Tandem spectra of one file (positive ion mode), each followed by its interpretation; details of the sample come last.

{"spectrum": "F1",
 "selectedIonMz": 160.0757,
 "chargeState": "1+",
 "ms2": [[55.9352,4],[72.0813,12],[72.9379,5],[84.9698,3],[86.0968,6],[89.8991,4],[113.9639,15],[118.0654,20,"C8H8N+"],[131.9745,9],[132.0444,9,"C8H6NO+"],[132.0806,26,"C9H10N+"],[142.0648,7,"C10H8N+"],[160.0757,100,"precursor"]]}
-> Composition C10H10NO+; not identified further. Estimated probability 1.00. Retention 1.8 min.
Ranked candidates for C10H9NO [M+H]+: Indole-3-acetaldehyde, O=CCc1c[nH]c2ccccc12 0.39; none of these 0.61

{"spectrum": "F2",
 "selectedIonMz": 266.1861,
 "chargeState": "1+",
 "ms2": [[86.0966,5,"C5H12N+"],[108.0809,14,"C7H10N+"],[136.0758,9,"C8H10NO+"],[165.1014,2],[178.1226,27,"C11H16NO+"],[193.1698,7,"C12H21N2+"],[206.1173,3],[218.8008,2],[218.8267,10],[221.1394,2],[221.1647,100,"C13H21N2O+"],[223.1434,5,"C12H19N2O2+"],[249.1592,7,"C14H21N2O2+"],[266.1870,9,"precursor"]]}
-> Best ion formula, uncertain: C14H24N3O2+. Estimated probability 0.82. Retention 2.1 min.

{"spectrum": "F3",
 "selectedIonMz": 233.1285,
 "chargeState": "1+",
 "ms2": [[70.0657,100,"C4H8N+"],[119.0495,5,"C8H7O+"],[121.0648,11,"C8H9O+"],[122.0603,6,"C7H8NO+"],[136.0758,43,"C8H10NO+"],[146.0590,3],[147.0443,10,"C9H7O2+"],[164.0704,8,"C9H10NO2+"],[186.0912,4],[188.1069,48,"C12H14NO+"],[205.1320,3],[224.8270,6],[233.1276,27,"precursor"]]}
-> Composition C13H17N2O2+; not identified further. Estimated probability 1.00. Retention 1.5 min.

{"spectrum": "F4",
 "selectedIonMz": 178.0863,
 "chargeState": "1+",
 "ms2": [[88.0220,13],[106.0655,2],[118.0652,8,"C8H8N+"],[119.0492,5,"C8H7O+"],[132.0445,23,"C8H6NO+"],[132.0807,39,"C9H10N+"],[142.0649,6,"C10H8N+"],[150.0546,2],[160.0755,100,"C10H10NO+"],[178.0861,44,"precursor"]]}
-> Ion C10H12NO2+, likely [M+H]+ of C10H11NO2; structure open. Estimated probability 0.90. Retention 1.8 min.
Ranked candidates for C10H11NO2 [M+H]+: 3-(2-hydroxyethyl)-1,3-dihydroindol-2-one, O=C1Nc2ccccc2C1CCO 0.09; 3-hydroxy-1,3,4,5-tetrahydro-1-benzazepin-2-one, O=C1Nc2ccccc2CCC1O 0.08; 3a-Hydroxyfuroindoline, OC12CCOC1Nc1ccccc12 0.04; CC1c2ccccc2NC(=O)C1O (in silico) 0.03; none of these 0.76

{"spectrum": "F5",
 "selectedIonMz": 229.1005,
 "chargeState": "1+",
 "ms2": [[70.0657,6,"C4H8N+"],[84.0449,3],[104.0532,2],[125.0710,34,"C6H9N2O+"],[153.0658,4],[153.1021,16,"C8H13N2O+"],[181.0970,100,"C9H13N2O2+"],[229.1003,10,"precursor"]]}
-> Composition C10H17N2O2S+; not identified further. Estimated probability 1.00. Retention 1.8 min.

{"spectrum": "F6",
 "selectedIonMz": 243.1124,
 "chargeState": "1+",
 "ms2": [[54.9975,5],[70.0656,6,"C4H8N+"],[84.0449,41,"C4H6NO+"],[86.0969,55],[88.0485,5],[90.0413,5],[91.0548,10,"C7H7+"],[114.0552,9,"C5H8NO2+"],[132.1019,25],[152.0579,19,"C7H8N2O2+•"],[160.1117,42,"C11H14N+"],[170.0962,14,"C12H12N+"],[187.1228,100,"C12H15N2+"],[195.0923,6,"C13H11N2+"],[197.1077,8,"C13H13N2+"],[197.1283,12],[215.1178,43,"C13H15N2O+"],[220.8611,23],[225.1025,13,"C14H13N2O+"],[243.1132,31,"precursor"]]}
-> Best ion formula, uncertain: C14H15N2O2+. Class: Carboxylic acids and derivatives. Estimated probability 0.72. Retention 2.1 min.

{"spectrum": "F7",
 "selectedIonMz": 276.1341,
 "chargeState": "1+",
 "ms2": [[84.0449,26,"C4H6NO+"],[120.0809,100,"C8H10N+"],[186.0913,11,"C12H12NO+"],[231.1125,47,"C13H15N2O2+"],[259.1076,22,"C14H15N2O3+"]]}
-> Composition C14H18N3O3+; not identified further. Estimated probability 1.00. Retention 1.4 min.
Ranked candidates for C14H17N3O3 [M+H]+: Cyclo(S-Phe-S-Gln), NC(=O)CCC1NC(=O)C(Cc2ccccc2)NC1=O 0.30; none of these 0.70

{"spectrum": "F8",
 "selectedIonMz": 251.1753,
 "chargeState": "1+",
 "ms2": [[61.9900,3],[69.0705,7,"C5H9+"],[86.0969,100,"C5H12N+"],[121.0648,41,"C8H9O+"],[138.0918,18,"C8H12NO+"],[224.8079,4],[224.8306,7]]}
-> Ion C14H23N2O2+, likely [M+H]+ of C14H22N2O2; structure open. Estimated probability 1.00. Retention 2.1 min.

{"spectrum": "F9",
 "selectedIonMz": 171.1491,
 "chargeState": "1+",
 "ms2": [[55.0522,3],[55.0548,12,"C4H7+"],[69.0704,8,"C5H9+"],[72.0450,96,"C3H6NO+"],[72.0812,7,"C4H10N+"],[75.0556,2],[82.9337,3],[83.0860,25,"C6H11+"],[86.0968,20,"C5H12N+"],[87.0556,3],[89.0714,100,"C3H9N2O+"],[97.0651,6,"C6H9O+"],[98.0967,9,"C6H12N+"],[107.0493,4],[114.0917,15,"C6H12NO+"],[126.0913,14,"C7H12NO+"],[141.9708,6],[142.9787,2],[143.1176,3],[147.9575,3],[148.9771,3],[171.1491,87,"precursor"]]}
-> Ion C9H19N2O+, likely [M+H]+ of C9H18N2O; structure open. Estimated probability 0.93. Retention 1.4 min.
Ranked candidates for C9H18N2O [M+H]+: 3-Cyclohexyl-1,1-dimethylurea, CN(C)C(=O)NC1CCCCC1 0.37; none of these 0.63

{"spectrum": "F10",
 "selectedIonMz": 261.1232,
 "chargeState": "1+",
 "ms2": [[70.0657,100,"C4H8N+ pyrrolinium (proline/pyrrolidine immonium)"],[98.0604,9,"C5H8NO+"],[107.0494,50,"C7H7O+ hydroxybenzyl"],[113.0711,6,"C5H9N2O+"],[119.0494,3,"C8H7O+"],[136.0756,82,"C8H10NO+ tyrosine immonium"],[147.0440,7,"C9H7O2+"],[154.0736,11,"C7H10N2O2+•"],[155.0814,24,"C7H11N2O2+ (*C1N=C(O)C2CCCN2C1=O)"],[188.1069,6,"C12H14NO+"],[233.1283,11,"C13H17N2O2+"],[261.1231,48,"precursor"]]}
-> C14H16N2O3, seen as [M+H]+. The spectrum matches cyclo(tyrosyl-prolyl), O=C1C(Cc2ccc(O)cc2)N=C(O)C2CCCN12 (MSI level 2). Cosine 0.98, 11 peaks. Retention 1.3 min.

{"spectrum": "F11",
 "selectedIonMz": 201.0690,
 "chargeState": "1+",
 "ms2": [[56.0503,5,"C3H6N+"],[60.0448,6,"C2H6NO+"],[82.0655,7,"C5H8N+"],[86.0967,13,"C5H12N+"],[108.0449,23,"C6H6NO+"],[125.0344,7,"C5H5N2O2+"],[125.0709,100,"C6H9N2O+"],[153.0659,31,"C7H9N2O2+"],[155.9744,7],[158.0600,5],[173.0737,12,"C7H13N2OS+"],[177.9563,5],[183.0578,11,"C8H11N2OS+"],[184.0418,8,"C8H10NO2S+"],[195.9418,7],[201.0688,36,"precursor"]]}
-> Composition C8H13N2O2S+; not identified further. Estimated probability 0.99. Retention 1.3 min.

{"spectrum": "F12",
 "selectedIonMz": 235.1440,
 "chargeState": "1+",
 "ms2": [[57.0705,17,"C4H9+"],[72.0814,8,"C4H10N+"],[107.0492,4,"C7H7O+"],[122.0839,12,"C7H10N2+•"],[133.0655,6,"C9H9O+"],[136.0757,24,"C8H10NO+"],[179.1069,11,"C11H15O2+"],[190.1227,42,"C12H16NO+"],[217.1333,19,"C13H17N2O+"],[219.0896,23],[219.1152,9],[235.1436,100,"precursor"]]}
-> Composition C13H19N2O2+; not identified further. Estimated probability 0.97. Retention 2.0 min.

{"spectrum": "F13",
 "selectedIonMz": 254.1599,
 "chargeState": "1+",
 "ms2": [[69.0342,9,"C4H5O+"],[73.0291,7,"C3H5O2+"],[85.0289,100,"C4H5O2+"],[87.0445,6,"C4H7O2+"],[91.0391,11,"C3H7O3+"],[92.0501,6],[93.0577,6],[94.1265,4],[97.0292,9,"C5H5O2+"],[108.0447,19],[127.0391,39,"C6H7O3+"],[145.0496,61],[156.0108,28],[163.0602,45],[179.8018,5],[216.0789,5],[224.8246,9]]}
-> Ion C10H24NO6+, likely [M+NH4]+ of C10H20O6; structure open. Estimated probability 0.95. Retention 1.8 min.
Ranked candidates for C10H20O6 [M+NH4]+: Butyl-a-glucopyranoside, CCCCOC1OC(CO)C(O)C(O)C1O 0.29; 2-butan-2-yloxy-6-(hydroxymethyl)oxane-3,4,5-triol, CCC(C)OC1OC(CO)C(O)C(O)C1O 0.09; 2-(hydroxymethyl)-6-(2-methylpropoxy)oxane-3,4,5-triol, CC(C)COC1OC(CO)C(O)C(O)C1O 0.07; n-butyl-beta-d-fructopyranoside, CCCCOC1(CO)OCC(O)C(O)C1O 0.03; none of these 0.52

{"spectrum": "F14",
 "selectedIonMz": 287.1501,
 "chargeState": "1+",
 "ms2": [[81.0450,20,"C4H5N2+"],[122.0712,25,"C6H8N3+"],[139.0977,40,"C6H11N4+"],[140.0812,5,"C6H10N3O+"],[165.0762,7,"C7H9N4O+"],[224.1105,5],[224.8235,12],[287.1500,100,"precursor"]]}
-> Ion C15H19N4O2+, likely [M+H]+ of C15H18N4O2; structure open. Estimated probability 0.94. Retention 1.7 min.
Ranked candidates for C15H18N4O2 [M+H]+: Cc1ncc(CNC(=O)C(O)Cc2ccccc2)c(N)n1 (in silico) 0.23; none of these 0.77

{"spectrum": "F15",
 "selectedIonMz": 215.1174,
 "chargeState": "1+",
 "ms2": [[70.9368,3],[74.0969,13],[83.0859,3,"C6H11+"],[95.0607,8,"C5H7N2+"],[108.0683,5,"C6H8N2+•"],[121.0650,9,"C8H9O+"],[122.8897,3],[169.0766,3,"C11H9N2+"],[187.0859,4,"C11H11N2O+"],[187.1227,27,"C12H15N2+"],[197.0713,4],[198.1482,5],[215.1174,100,"precursor"]]}
-> Ion C13H15N2O+, likely [M+H]+ of C13H14N2O; structure open. Estimated probability 0.82. Retention 1.9 min.

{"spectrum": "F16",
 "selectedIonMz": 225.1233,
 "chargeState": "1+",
 "ms2": [[84.0449,55,"C4H6NO+"],[86.0969,100,"C5H12N+"],[129.0660,5,"C5H9N2O2+"],[141.0657,4,"C6H9N2O2+"],[169.1335,2],[197.1285,23,"C10H17N2O2+"],[225.1237,5,"precursor"]]}
-> Composition C11H17N2O3+; not identified further. Estimated probability 1.00. Retention 1.3 min.

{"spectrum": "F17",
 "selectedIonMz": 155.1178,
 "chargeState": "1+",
 "ms2": [[55.0186,2,"C3H3O+"],[57.0706,1],[69.0705,4,"C5H9+"],[71.0610,2,"C3H7N2+"],[72.0450,6,"C3H6NO+"],[72.9376,2],[84.0812,7,"C5H10N+"],[85.0765,1],[86.0969,29,"C5H12N+"],[87.0557,2,"C3H7N2O+"],[96.0811,3,"C6H10N+"],[98.0968,14,"C6H12N+"],[99.0556,12,"C4H7N2O+"],[100.1124,4,"C6H14N+"],[110.0966,2,"C7H12N+"],[112.0633,10],[113.9640,2],[127.1230,38,"C7H15N2+"],[131.9742,2],[138.0915,1],[155.1178,100,"precursor"]]}
-> Composition C8H15N2O+; not identified further. Estimated probability 1.00. Retention 2.1 min.

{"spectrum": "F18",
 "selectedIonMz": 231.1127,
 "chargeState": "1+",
 "ms2": [[84.0449,48,"C4H6NO+"],[91.0545,5,"C7H7+"],[107.0492,5,"C7H7O+"],[120.0810,100,"C8H10N+"],[125.0712,15,"C6H9N2O+"],[186.0912,43,"C12H12NO+"],[203.1185,14,"C12H15N2O+"],[222.9189,12],[228.2859,3],[231.1128,12,"precursor"]]}
-> Composition C13H15N2O2+; not identified further. Estimated probability 1.00. Retention 1.4 min.

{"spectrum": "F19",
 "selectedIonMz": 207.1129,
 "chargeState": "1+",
 "ms2": [[72.0541,3],[82.0655,19,"C5H8N+"],[88.8778,3],[151.1227,4,"C9H15N2+"],[179.1179,100,"C10H15N2O+"],[186.8182,3],[207.1133,36,"precursor"]]}
-> Composition C11H15N2O2+; not identified further. Estimated probability 0.99. Retention 2.0 min.
Ranked candidates for C11H16N2O3 [M+H-H2O]+: O=C(O)C1CCCN1C(=O)C1=NCCCC1 (in silico) 0.13; none of these 0.87

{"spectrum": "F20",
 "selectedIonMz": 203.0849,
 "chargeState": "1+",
 "ms2": [[84.0450,3],[99.0556,12,"C4H7N2O+"],[127.0504,3],[127.0867,21,"C6H11N2O+"],[155.0814,100,"C7H11N2O2+"]]}
-> Composition C8H15N2O2S+; not identified further. Estimated probability 0.99. Retention 1.1 min.

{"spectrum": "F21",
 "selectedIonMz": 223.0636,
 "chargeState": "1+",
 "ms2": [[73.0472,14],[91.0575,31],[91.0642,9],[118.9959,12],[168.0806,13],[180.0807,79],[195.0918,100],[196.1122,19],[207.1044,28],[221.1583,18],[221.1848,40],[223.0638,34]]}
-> No annotation. Retention 1.1 min.

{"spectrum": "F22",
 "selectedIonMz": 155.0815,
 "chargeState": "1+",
 "ms2": [[51.9407,1],[58.0658,1],[70.0293,2],[71.0610,4,"C3H7N2+"],[72.9378,2],[74.0606,2,"C3H8NO+"],[82.0656,1],[84.0449,12,"C4H6NO+"],[84.0813,2,"C5H10N+"],[99.0556,35,"C4H7N2O+"],[99.0923,1],[102.0554,3,"C4H8NO2+"],[109.0763,1],[110.0602,5,"C6H8NO+"],[113.9638,2],[127.0505,6,"C5H7N2O2+"],[127.0867,48,"C6H11N2O+"],[131.9736,1],[155.0814,100,"precursor"]]}
-> Composition C7H11N2O2+; not identified further. Estimated probability 0.99. Retention 1.1 min.

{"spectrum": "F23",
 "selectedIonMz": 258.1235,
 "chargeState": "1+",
 "ms2": [[84.0449,15,"C4H6NO+"],[111.0554,12,"C5H7N2O+"],[120.0809,95,"C8H10N+"],[147.0918,8,"C9H11N2+"],[167.0690,6],[175.0859,6,"C10H11N2O+"],[186.0913,22,"C12H12NO+"],[212.7523,5],[213.1020,16,"C13H13N2O+"],[221.2646,12],[230.1287,61,"C13H16N3O+"],[234.9501,9],[235.0864,8],[258.1239,100,"precursor"]]}
-> Composition C14H16N3O2+; not identified further. Estimated probability 1.00. Retention 1.8 min.

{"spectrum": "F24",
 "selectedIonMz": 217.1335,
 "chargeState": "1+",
 "ms2": [[83.0494,4],[86.0605,5,"C4H8NO+"],[91.0548,4],[93.0702,8,"C7H9+"],[97.0764,95,"C5H9N2+"],[111.0444,7],[121.0649,100,"C8H9O+"],[132.0444,3],[144.0805,4],[145.9821,3],[155.0704,10],[173.0807,5],[182.0599,5],[193.9481,4],[194.9434,15],[217.1330,69,"precursor"]]}
-> Composition C13H17N2O+; not identified further. Estimated probability 0.98. Retention 2.0 min.

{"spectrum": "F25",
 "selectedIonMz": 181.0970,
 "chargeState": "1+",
 "ms2": [[56.0500,2],[70.0657,16,"C4H8N+"],[93.0702,5,"C7H9+"],[96.0811,2],[103.0543,3],[115.9700,2],[121.0649,100,"C8H9O+"],[138.9857,4],[139.9821,2],[153.1021,20,"C8H13N2O+"],[153.1388,9],[163.0864,2],[181.0975,13,"precursor"]]}
-> Composition C9H13N2O2+; not identified further. Estimated probability 1.00. Retention 1.2 min.

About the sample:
Organism: Bacillus subtilis
Acquired on: Q Exactive HF
Study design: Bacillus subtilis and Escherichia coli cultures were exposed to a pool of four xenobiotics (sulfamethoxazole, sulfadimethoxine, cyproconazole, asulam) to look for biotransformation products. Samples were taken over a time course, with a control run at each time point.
Preparation in this study: Bacterial cultures with pooled xenobiotics sampled at several time points; LC-MS/MS on a Q Exactive HF.
Time: time point 3
Method: Q Exactive HF
Treatment: control (no xenobiotics)
Data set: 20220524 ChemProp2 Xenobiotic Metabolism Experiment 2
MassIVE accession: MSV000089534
